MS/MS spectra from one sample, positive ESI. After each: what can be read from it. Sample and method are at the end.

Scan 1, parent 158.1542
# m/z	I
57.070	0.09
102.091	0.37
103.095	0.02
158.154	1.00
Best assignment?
Ion C9H20NO+, likely [M+H]+ of C9H19NO; structure open. Estimated probability 0.98. RT 3.7 min.

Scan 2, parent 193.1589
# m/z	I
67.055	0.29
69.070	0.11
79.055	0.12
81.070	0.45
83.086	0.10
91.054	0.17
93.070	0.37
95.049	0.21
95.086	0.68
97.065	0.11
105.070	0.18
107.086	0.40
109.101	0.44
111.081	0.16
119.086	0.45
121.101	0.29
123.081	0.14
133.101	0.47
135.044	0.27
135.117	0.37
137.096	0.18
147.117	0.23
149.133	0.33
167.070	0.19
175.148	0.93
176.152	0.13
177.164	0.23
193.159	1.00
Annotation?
The ion is C13H21O+. May be an in-source fragment. Estimated probability 1.00. RT 3.9 min.

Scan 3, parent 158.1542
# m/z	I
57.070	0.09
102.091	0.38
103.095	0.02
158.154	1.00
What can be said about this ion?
Ion C9H20NO+, likely [M+H]+ of C9H19NO; structure open. Estimated probability 0.98. RT 3.9 min.

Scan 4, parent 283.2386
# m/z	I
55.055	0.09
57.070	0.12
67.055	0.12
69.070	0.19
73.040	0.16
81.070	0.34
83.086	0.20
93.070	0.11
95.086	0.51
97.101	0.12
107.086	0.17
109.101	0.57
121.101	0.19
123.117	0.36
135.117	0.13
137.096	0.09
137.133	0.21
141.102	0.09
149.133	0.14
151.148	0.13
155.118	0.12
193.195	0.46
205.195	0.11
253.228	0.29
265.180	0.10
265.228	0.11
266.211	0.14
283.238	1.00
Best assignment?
Ion C16H31N2O2+, likely [M+H]+ of C16H30N2O2; structure open. Estimated probability 0.86. RT 3.9 min.

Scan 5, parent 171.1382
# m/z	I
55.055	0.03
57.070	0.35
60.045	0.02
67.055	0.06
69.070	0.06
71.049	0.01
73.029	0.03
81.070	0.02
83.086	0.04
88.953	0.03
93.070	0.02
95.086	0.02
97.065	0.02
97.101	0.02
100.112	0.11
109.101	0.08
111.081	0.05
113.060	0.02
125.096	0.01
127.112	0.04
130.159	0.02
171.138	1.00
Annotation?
Ion C10H19O2+, likely [M+H]+ of C10H18O2; structure open. Estimated probability 0.91. RT 3.9 min.

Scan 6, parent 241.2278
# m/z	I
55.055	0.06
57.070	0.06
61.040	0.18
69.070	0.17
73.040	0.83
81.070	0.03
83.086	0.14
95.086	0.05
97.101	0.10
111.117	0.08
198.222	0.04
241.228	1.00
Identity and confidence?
The ion is C14H29N2O+. Estimated probability 0.97. RT 4.0 min.

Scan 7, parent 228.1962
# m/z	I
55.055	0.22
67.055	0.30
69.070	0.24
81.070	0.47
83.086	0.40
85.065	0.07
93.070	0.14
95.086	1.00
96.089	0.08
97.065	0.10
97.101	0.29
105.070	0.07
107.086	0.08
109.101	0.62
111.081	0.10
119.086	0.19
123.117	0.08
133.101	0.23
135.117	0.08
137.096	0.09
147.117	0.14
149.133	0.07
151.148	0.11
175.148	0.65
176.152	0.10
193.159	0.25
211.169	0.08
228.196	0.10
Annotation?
The ion is C13H26NO2+. Estimated probability 1.00. RT 4.0 min.

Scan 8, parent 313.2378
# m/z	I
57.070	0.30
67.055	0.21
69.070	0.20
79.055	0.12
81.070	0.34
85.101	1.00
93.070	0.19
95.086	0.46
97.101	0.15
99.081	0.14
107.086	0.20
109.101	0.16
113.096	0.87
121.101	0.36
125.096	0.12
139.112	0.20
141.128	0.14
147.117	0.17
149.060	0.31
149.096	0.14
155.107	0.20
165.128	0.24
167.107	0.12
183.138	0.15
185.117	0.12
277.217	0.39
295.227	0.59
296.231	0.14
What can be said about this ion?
The ion is C18H33O4+. Estimated probability 0.99. RT 4.0 min.
Possible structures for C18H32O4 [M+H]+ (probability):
- 10,12-dioxooctadecanoic acid, CCCCCCC(=O)CC(=O)CCCCCCCCC(=O)O, p=13%
- none of these, p=87%

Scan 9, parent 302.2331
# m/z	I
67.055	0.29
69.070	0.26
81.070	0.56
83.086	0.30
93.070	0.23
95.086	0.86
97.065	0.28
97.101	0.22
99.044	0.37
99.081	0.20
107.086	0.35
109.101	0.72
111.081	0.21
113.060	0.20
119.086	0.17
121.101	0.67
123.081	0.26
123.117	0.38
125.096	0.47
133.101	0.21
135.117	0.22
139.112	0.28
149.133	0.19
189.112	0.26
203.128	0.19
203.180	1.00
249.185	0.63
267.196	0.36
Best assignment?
The ion is C16H32NO4+. Estimated probability 1.00. RT 4.0 min.

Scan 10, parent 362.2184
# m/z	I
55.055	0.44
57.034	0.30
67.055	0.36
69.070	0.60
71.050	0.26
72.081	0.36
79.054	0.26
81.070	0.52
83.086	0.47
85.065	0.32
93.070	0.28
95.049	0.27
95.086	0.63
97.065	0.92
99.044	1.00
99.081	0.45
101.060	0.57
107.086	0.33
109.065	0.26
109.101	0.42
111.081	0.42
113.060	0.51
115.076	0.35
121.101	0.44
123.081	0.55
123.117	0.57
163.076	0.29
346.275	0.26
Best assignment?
The ion is C17H32NO7+. Estimated probability 0.96. RT 4.0 min.

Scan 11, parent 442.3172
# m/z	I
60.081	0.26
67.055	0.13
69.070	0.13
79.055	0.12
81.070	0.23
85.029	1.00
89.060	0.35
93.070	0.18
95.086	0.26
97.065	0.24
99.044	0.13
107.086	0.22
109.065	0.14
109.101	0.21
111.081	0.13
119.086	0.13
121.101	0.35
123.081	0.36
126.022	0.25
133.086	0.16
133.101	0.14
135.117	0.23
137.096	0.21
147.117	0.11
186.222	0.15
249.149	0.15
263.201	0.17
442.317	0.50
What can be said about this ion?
acylcarnitine; CAR 17:2;O2; C24H43NO6; [M+H]+. RT 4.1 min.

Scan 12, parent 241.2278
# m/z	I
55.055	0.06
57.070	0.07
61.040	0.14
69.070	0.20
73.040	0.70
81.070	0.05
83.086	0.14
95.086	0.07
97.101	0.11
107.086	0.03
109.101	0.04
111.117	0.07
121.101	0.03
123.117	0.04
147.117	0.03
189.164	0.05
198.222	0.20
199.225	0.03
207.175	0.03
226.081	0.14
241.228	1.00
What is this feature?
The ion is C14H29N2O+. Estimated probability 0.98. RT 4.1 min.

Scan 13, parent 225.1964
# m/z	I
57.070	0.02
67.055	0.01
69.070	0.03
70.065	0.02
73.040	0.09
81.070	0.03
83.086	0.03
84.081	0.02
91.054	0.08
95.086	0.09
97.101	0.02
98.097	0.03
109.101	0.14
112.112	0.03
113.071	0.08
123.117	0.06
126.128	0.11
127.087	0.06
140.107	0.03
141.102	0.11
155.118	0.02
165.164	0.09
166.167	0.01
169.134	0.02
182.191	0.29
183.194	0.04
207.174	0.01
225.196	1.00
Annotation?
Ion C13H25N2O+, likely [M+H]+ of C13H24N2O; structure open. Estimated probability 0.92. RT 4.2 min.

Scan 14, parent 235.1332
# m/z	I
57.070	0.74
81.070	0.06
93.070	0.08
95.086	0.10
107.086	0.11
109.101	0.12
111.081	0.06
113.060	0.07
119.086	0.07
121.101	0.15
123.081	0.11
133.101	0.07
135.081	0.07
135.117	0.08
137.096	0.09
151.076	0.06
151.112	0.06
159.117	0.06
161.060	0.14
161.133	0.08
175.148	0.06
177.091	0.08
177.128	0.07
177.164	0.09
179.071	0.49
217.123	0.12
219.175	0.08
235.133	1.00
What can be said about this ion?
The ion is C14H19O3+. Estimated probability 1.00. RT 4.2 min.

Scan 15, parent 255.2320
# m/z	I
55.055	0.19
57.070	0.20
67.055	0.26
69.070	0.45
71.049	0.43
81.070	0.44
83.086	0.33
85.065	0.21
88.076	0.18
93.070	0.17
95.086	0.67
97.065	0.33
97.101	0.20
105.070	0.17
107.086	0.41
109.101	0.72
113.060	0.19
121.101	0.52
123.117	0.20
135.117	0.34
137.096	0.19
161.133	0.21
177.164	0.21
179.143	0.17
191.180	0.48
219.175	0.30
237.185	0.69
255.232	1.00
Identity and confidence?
The ion is C16H31O2+. Estimated probability 1.00. RT 4.3 min.

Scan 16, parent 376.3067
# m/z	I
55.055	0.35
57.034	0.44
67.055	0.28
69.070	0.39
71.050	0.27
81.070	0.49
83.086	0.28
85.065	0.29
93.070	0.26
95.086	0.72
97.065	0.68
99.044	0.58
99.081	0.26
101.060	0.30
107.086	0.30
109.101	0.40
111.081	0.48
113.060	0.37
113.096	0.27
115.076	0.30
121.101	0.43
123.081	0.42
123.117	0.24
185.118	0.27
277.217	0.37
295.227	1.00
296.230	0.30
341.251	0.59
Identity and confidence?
Ion C20H42NO5+, likely [M+NH4]+ of C20H38O5; structure open. Estimated probability 0.91. RT 4.3 min.

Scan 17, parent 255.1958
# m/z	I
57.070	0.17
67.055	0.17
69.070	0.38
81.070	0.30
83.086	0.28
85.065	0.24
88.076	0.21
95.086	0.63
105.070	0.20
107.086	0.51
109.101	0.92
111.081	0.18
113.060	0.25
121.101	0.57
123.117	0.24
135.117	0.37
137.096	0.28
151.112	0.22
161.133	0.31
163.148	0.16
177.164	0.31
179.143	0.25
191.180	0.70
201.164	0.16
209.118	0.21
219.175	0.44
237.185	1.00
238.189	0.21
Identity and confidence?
The ion is C15H27O3+. Estimated probability 1.00. RT 4.3 min.

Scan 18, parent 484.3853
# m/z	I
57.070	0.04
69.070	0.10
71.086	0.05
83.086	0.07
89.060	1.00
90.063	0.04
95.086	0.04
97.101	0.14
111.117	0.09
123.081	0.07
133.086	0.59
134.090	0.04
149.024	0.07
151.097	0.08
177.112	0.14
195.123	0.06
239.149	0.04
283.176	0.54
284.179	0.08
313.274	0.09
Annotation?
Ion C24H54NO8+, likely [M+NH4]+ of C24H50O8; structure open. Estimated probability 0.94. RT 4.4 min.
Possible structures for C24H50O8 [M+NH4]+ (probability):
- OCCCCCCCCCCCCOCCOCCOCCOCCOCCOCCO, p=26%
- CCCCCCCCCCC(O)COCCOCCOCCOCCOCCOCCO, p=6%
- none of these, p=68%

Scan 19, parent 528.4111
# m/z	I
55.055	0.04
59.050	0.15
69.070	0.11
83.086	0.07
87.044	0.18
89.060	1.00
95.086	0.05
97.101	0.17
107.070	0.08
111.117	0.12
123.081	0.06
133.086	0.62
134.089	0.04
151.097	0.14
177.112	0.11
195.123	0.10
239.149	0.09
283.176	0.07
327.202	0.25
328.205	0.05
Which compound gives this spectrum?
Ion C26H58NO9+, likely [M+NH4]+ of C26H54O9; structure open. Estimated probability 0.94. RT 4.4 min.
Possible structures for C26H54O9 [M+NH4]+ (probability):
- CCCCCCCCCCC(O)COCCOCCOCCOCCOCCOCCOCCO, p=15%
- OCCCCCCCCCCCCOCCOCCOCCOCCOCCOCCOCCO (in silico), p=5%
- CCCCCCCCCCCC(O)OCCOCCOCCOCCOCCOCCOCCO (in silico), p=3%
- none of these, p=77%

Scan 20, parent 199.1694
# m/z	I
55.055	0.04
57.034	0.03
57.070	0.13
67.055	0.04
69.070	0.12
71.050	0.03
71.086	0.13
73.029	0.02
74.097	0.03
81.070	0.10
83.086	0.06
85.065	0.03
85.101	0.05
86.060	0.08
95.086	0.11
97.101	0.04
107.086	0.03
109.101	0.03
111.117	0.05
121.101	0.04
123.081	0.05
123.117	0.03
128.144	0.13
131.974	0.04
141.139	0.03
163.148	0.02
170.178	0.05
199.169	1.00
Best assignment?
The ion is C12H23O2+. May be an in-source fragment. Estimated probability 1.00. RT 4.5 min.

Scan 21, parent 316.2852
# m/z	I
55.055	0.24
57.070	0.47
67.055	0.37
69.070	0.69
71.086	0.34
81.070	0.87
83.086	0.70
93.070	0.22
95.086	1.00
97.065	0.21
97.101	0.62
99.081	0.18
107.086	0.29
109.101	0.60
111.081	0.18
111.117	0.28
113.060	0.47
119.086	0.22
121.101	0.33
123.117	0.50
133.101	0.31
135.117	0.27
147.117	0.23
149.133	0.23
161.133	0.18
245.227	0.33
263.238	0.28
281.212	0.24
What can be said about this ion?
The ion is C18H38NO3+. Estimated probability 1.00. RT 4.5 min.

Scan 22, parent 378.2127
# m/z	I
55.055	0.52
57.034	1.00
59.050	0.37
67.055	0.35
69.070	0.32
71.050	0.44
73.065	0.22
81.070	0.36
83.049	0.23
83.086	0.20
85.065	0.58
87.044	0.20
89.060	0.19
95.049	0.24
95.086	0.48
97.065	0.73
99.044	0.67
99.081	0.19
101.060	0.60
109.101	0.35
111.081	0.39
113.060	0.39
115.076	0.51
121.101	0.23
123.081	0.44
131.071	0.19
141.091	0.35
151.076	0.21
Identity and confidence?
Ion C17H32NO8+, likely [M+NH4]+ of C17H28O8; structure open. Estimated probability 0.81. RT 4.6 min.

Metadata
Sample origin: Mus musculus
Mass spectrometer: Q Exactive
Run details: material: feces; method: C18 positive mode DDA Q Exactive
Dataset: Maternal Infant Mouse Antibiotics
